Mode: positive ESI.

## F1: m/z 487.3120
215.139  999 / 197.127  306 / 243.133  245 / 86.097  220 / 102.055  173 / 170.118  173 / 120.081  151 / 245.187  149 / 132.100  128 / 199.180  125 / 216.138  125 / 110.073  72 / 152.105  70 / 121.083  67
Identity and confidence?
Likely formula C23H42N4O7 ([M+H]+, ion C23H43N4O7+). Retention time: 3.9 min.
Annotated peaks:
245.187 = C12H25N2O3+
243.133 = C11H19N2O4+
216.138 = C14H18NO+
215.139 = C10H19N2O3+
199.180 = C11H23N2O+
197.127 = C10H17N2O2+
170.118 = C9H16NO2+
120.081 = C8H10N+
102.055 = C4H8NO2+
86.097 = C5H12N+

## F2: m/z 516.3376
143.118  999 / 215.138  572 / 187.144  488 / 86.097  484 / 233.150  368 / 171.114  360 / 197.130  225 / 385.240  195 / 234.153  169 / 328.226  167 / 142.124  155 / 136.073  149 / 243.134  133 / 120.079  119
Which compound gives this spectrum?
Likely formula C24H45N5O7 ([M+H]+, ion C24H46N5O7+). Likely class: Carboxylic acids and derivatives. Retention time: 4.0 min.
Annotated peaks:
328.226 = C21H30NO2+
243.134 = C11H19N2O4+
233.150 = C10H21N2O4+
215.138 = C10H19N2O3+
197.130 = C10H17N2O2+
187.144 = C9H19N2O2+
143.118 = C7H15N2O+
142.124 = C8H16NO+
86.097 = C5H12N+

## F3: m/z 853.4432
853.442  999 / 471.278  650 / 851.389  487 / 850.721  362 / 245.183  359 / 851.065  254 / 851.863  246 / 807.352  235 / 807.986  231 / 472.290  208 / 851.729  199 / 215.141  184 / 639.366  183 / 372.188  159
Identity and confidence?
Unassigned. Retention time: 4.1 min.

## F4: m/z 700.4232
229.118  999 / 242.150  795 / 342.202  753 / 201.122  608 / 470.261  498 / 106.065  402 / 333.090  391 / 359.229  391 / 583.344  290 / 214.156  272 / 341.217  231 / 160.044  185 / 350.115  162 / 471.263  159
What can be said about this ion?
Ion formula C32H58N7O10+; adduct and structure open. Likely class: Carboxylic acids and derivatives. Retention time: 4.3 min.
Annotated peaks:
470.261 = C21H36N5O7+
242.150 = C11H20N3O3+
201.122 = C9H17N2O3+
106.065 = C7H8N+

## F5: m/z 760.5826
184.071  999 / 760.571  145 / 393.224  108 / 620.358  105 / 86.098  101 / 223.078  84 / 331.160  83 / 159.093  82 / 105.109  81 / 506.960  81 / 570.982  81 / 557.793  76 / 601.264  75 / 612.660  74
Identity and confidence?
Fragments are those of a phosphatidylcholine. Mass fits PC 34:1, C42H82NO8P, as [M+H]+. Sum composition; the individual chains are not resolved. Retention time: 6.4 min.

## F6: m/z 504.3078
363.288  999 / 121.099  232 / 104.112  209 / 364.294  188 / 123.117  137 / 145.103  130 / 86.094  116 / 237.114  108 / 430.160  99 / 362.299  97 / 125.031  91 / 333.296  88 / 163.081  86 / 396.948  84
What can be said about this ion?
lysophosphatidylethanolamine; LPE 20:3; C25H46NO7P; [M+H]+. Retention time: 6.6 min.
Annotated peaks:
363.288 = C23H39O3+
333.296 = C19H41O4+
123.117 = C9H15+

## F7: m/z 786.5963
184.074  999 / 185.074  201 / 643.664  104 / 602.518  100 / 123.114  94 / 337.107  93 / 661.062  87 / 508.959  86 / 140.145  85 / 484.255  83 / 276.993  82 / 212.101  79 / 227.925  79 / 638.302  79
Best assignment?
phosphatidylcholine; PC 36:2; C44H84NO8P; [M+H]+. Retention time: 6.6 min.

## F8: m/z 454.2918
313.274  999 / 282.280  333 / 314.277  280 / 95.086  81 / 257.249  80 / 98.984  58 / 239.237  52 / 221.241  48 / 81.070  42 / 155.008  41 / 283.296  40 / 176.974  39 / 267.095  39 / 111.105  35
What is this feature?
[M+H]+ of LPE 16:0, C21H44NO7P (rule-based lipid annotation). The spectrum gives chain length, not branching or attachment site. Retention time: 6.7 min.
Annotated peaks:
313.274 = C19H37O3+
283.296 = C19H39O+
282.280 = C18H36NO+
257.249 = C16H33O2+
239.237 = C16H31O+
98.984 = H4O4P+
95.086 = C7H11+
81.070 = C6H9+

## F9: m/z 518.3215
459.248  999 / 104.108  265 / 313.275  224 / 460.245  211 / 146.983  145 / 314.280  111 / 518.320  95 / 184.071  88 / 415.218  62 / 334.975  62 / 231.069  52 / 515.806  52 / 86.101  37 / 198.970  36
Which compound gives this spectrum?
Lipid LPC 16:0 (C24H50NO7P, [M+Na]+); chains and positions are not fixed. Retention time: 6.7 min.
Annotated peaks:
518.320 = C24H50NNaO7P+ (precursor)
460.245 = C20H40NNaO7P+
459.248 = C21H41NaO7P+
415.218 = C19H37NaO6P+
146.983 = C4H4O4P+
104.108 = C5H14NO+

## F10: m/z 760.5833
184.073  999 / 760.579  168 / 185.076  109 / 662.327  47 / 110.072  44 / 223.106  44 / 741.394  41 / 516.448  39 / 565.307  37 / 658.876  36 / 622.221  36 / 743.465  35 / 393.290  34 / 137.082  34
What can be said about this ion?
[M+H]+ of PC 34:1, C42H82NO8P (rule-based lipid annotation). Retention time: 6.8 min.

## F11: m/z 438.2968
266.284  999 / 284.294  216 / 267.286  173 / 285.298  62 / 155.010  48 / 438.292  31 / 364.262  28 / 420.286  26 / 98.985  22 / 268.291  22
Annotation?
C21H44NO6P, seen as [M+H]+: LPE O-16:1. (ether lysophosphatidylethanolamine). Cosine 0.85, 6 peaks. Retention time: 6.9 min.
Annotated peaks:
438.292 = C21H45NO6P+ (precursor)
420.286 = C21H43NO5P+
364.262 = C18H39NO4P+
284.294 = C18H38NO+
266.284 = C18H36N+
155.010 = C3H8O5P+
98.985 = H4O4P+

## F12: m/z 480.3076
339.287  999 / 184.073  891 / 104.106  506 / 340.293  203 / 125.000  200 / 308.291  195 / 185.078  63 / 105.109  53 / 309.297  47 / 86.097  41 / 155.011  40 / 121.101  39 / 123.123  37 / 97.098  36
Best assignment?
Ion formula C23H47NO7P+; adduct and structure open. Likely class: Glycerophospholipids. Retention time: 6.9 min.
Annotated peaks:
339.287 = C21H39O3+
125.000 = C2H6O4P+
104.106 = C5H14NO+
86.097 = C5H12N+

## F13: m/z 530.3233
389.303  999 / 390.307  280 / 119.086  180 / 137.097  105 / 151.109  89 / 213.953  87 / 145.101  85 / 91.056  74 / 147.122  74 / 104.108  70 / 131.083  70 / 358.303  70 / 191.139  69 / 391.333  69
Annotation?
Lipid: LPE 22:4 (C27H48NO7P, [M+H]+). Retention time: 6.9 min.
Annotated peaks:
389.303 = C25H41O3+
145.101 = C11H13+
137.097 = C9H13O+
119.086 = C9H11+

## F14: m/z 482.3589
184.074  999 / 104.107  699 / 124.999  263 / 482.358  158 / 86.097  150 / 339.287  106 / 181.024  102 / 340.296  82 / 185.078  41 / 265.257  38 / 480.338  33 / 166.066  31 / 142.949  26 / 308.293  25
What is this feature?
C24H52NO6P, [M+H]+: LPC O-16:0 or an isomer (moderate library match). The spectrum gives chain length, not branching or attachment site. Belongs to ether lysophosphatidylcholine. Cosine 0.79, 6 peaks. Retention time: 6.9 min.
Annotated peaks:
482.358 = C24H53NO6P+ (precursor)
124.999 = C2H6O4P+
104.107 = C5H14NO+
86.097 = C5H12N+

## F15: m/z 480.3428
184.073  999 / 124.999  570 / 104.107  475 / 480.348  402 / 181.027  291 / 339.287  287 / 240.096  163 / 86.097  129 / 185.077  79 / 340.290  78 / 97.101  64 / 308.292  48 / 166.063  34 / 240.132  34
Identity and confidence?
Likely formula C24H50NO6P ([M+H]+, ion C24H51NO6P+). Likely class: Glycerophospholipids. Retention time: 6.9 min.
Annotated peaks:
480.348 = C24H51NO6P+ (precursor)
339.287 = C21H39O3+
308.292 = C20H38NO+
124.999 = C2H6O4P+
104.107 = C5H14NO+
97.101 = C7H13+
86.097 = C5H12N+

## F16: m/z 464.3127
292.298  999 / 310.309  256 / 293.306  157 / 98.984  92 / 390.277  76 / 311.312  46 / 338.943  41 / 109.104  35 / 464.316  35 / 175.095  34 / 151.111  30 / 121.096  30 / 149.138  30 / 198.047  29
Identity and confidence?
Tentative: LPE O-18:2 (C23H46NO6P, [M+H]+). (ether lysophosphatidylethanolamine). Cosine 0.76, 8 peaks. Retention time: 7.0 min.
Annotated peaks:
464.316 = C23H47NO6P+ (precursor)
390.277 = C20H41NO4P+
310.309 = C20H40NO+
292.298 = C20H38N+

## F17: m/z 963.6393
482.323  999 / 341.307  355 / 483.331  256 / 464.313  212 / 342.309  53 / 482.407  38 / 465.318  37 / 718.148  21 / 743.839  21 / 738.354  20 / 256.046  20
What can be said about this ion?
Ion formula C46H97N2O14P2+; adduct and structure open. Likely class: Glycerophospholipids. Retention time: 7.4 min.

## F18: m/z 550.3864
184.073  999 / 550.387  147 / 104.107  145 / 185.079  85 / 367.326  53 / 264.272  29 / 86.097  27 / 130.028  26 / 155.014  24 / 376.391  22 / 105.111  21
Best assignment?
[M+H]+ of LPC 20:1, C28H56NO7P (rule-based lipid annotation). The chain is known only by its carbons and double bonds. Retention time: 7.5 min.
Annotated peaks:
550.387 = C28H57NO7P+ (precursor)
104.107 = C5H14NO+

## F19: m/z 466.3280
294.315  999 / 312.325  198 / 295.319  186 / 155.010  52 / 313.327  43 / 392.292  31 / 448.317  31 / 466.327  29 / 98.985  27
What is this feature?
Ion formula C23H49NO6P+; adduct and structure open. Likely class: Glycerophospholipids. Retention time: 7.6 min.
Annotated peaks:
466.327 = C23H49NO6P+ (precursor)
312.325 = C20H42NO+
294.315 = C20H40N+
155.010 = C3H8O5P+

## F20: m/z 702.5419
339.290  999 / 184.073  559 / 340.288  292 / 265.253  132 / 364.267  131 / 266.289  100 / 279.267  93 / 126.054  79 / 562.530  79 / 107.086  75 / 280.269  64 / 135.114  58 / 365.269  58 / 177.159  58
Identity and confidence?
Ion formula C39H77NO7P+; adduct and structure open. Likely class: Glycerophospholipids. Retention time: 8.0 min.
Annotated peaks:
562.530 = C33H73NO3P+
339.290 = C21H39O3+
279.267 = C19H35O+
265.253 = C18H33O+
126.054 = C6H8NO2+
107.086 = C8H11+

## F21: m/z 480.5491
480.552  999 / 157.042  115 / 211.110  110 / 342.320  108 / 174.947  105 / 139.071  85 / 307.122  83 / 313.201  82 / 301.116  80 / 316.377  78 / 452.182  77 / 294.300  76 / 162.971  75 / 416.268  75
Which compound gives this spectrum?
No confident match or formula. Retention time: 8.1 min.

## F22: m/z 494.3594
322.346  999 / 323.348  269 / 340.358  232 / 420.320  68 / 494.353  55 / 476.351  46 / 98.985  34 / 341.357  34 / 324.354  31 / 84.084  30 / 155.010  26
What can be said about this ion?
C25H52NO6P, seen as [M+H]+: LPE O-20:1. Belongs to ether lysophosphatidylethanolamine. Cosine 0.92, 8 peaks. Retention time: 8.3 min.
Annotated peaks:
476.351 = C25H51NO5P+
420.320 = C22H47NO4P+
340.358 = C22H46NO+
322.346 = C22H44N+
155.010 = C3H8O5P+

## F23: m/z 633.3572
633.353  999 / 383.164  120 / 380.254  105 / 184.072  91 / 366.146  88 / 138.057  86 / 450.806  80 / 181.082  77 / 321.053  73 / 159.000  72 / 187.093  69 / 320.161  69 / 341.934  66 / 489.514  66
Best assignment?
Not annotated. Retention time: 8.4 min.

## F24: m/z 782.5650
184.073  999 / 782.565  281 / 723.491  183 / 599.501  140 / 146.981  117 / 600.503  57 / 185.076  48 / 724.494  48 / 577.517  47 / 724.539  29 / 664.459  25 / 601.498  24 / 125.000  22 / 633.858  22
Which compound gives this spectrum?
Ion formula C42H82NNaO8P+; adduct and structure open. Likely class: Glycerophospholipids. Retention time: 8.5 min.
Annotated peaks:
782.565 = C42H82NNaO8P+ (precursor)
723.491 = C39H73NaO8P+
146.981 = C2H5NaO4P+

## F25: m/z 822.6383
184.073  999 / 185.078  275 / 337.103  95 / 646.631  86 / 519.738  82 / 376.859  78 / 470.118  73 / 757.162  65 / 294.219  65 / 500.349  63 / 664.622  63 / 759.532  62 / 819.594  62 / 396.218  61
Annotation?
Level 3: PC O-40:5 | C48H88NO7P | [M+H]+. Retention time: 8.5 min.
Annotated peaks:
664.622 = C42H82NO4+
646.631 = C46H80N+
500.349 = C27H51NO5P+
396.218 = C24H30NO4+

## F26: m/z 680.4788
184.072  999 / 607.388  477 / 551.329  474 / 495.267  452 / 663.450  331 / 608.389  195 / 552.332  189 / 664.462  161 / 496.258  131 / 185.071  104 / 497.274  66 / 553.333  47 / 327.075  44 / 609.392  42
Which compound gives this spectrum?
Ion formula C42H67NO4P+; adduct and structure open. Retention time: 8.8 min.
Annotated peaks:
663.450 = C42H64O4P+
607.388 = C38H56O4P+
551.329 = C34H48O4P+
496.258 = C29H39NO4P+
495.267 = C30H40O4P+
327.075 = C18H16O4P+

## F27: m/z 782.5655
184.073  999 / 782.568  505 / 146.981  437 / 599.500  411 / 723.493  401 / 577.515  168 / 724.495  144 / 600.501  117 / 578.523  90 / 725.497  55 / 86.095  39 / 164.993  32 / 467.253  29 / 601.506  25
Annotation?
Ion formula C42H82NNaO8P+; adduct and structure open. Likely class: Glycerophospholipids. Retention time: 9.1 min.
Annotated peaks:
782.568 = C42H82NNaO8P+ (precursor)
723.493 = C39H73NaO8P+
146.981 = C2H5NaO4P+

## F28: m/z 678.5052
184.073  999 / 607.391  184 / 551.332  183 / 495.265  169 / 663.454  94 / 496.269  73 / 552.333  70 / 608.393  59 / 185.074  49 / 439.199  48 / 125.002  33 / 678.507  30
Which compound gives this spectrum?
Level 3: PC 28:0 | C36H72NO8P | [M+H]+. Sum composition; the individual chains are not resolved. Retention time: 9.1 min.

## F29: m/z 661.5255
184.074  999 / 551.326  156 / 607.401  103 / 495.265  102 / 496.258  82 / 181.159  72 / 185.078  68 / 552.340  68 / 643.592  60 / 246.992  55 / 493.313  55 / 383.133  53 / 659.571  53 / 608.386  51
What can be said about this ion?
Level 3: SM 31:1;O2 | C36H73N2O6P | [M+H]+. Retention time: 9.4 min.
Annotated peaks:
181.159 = C12H21O+

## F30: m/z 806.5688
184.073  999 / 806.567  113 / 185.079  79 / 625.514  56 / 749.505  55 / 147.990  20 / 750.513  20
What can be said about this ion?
[M+H]+ of PC 38:6, C46H80NO8P (rule-based lipid annotation). Only the total of carbons and double bonds is known. Retention time: 9.5 min.
Annotated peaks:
806.567 = C46H81NO8P+ (precursor)
749.505 = C43H74O8P+

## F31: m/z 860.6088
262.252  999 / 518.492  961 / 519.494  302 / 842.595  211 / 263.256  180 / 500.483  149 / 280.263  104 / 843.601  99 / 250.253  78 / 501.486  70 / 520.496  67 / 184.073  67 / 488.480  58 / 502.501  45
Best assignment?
Likely formula C46H85NO13 ([M+H]+, ion C46H86NO13+). Likely class: Sphingolipids. Retention time: 9.8 min.
Annotated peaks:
842.595 = C46H84NO12+
518.492 = C34H64NO2+
502.501 = C34H64NO+
500.483 = C34H62NO+
488.480 = C33H62NO+
280.263 = C18H34NO+
262.252 = C18H32N+
250.253 = C17H32N+

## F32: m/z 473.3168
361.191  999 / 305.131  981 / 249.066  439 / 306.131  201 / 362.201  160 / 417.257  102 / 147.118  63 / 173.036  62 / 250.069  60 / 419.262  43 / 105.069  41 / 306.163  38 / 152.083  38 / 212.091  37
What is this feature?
Likely formula C29H45O3P ([M+H]+, ion C29H46O3P+). Likely class: Benzene and substituted derivatives. Retention time: 9.8 min.
Structure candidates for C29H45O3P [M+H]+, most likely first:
CC(C)(C)c1ccc(OP(C)(=O)Oc2ccc(C(C)(C)C)cc2C(C)(C)C)c(C(C)(C)C)c1 0.25
bis(2,4-ditert-butylphenyl) methyl phosphite, COP(Oc1ccc(C(C)(C)C)cc1C(C)(C)C)Oc1ccc(C(C)(C)C)cc1C(C)(C)C 0.14
Cc1cc(C(C)(C)C)c(OP(O)Oc2ccc(C(C)(C)C)cc2C(C)(C)C)c(C(C)(C)C)c1 0.11
something else 0.50
Annotated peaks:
417.257 = C25H38O3P+
361.191 = C21H30O3P+
305.131 = C17H22O3P+
249.066 = C13H14O3P+
173.036 = C7H10O3P+
105.069 = C8H9+

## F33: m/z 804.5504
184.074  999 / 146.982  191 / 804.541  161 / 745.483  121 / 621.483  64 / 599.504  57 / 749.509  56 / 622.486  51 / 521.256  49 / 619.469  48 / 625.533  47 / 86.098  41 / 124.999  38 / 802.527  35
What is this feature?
Lipid PC 38:7 (C46H78NO8P, [M+H]+); chains and positions are not fixed. Retention time: 9.8 min.
Annotated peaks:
749.509 = C43H74O8P+
745.483 = C43H70O8P+
599.504 = C39H67O4+
146.982 = C4H4O4P+

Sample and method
Species: Homo sapiens
Mass spectrometer: maXis
Run details: material: sputum; clinical group: cystic fibrosis; method: Bruker maXis Impact II, C18 reversed-phase LC-MS/MS; extract: ethyl acetate and methanol
Project: Longitudinal CF Sputum Samples
Repository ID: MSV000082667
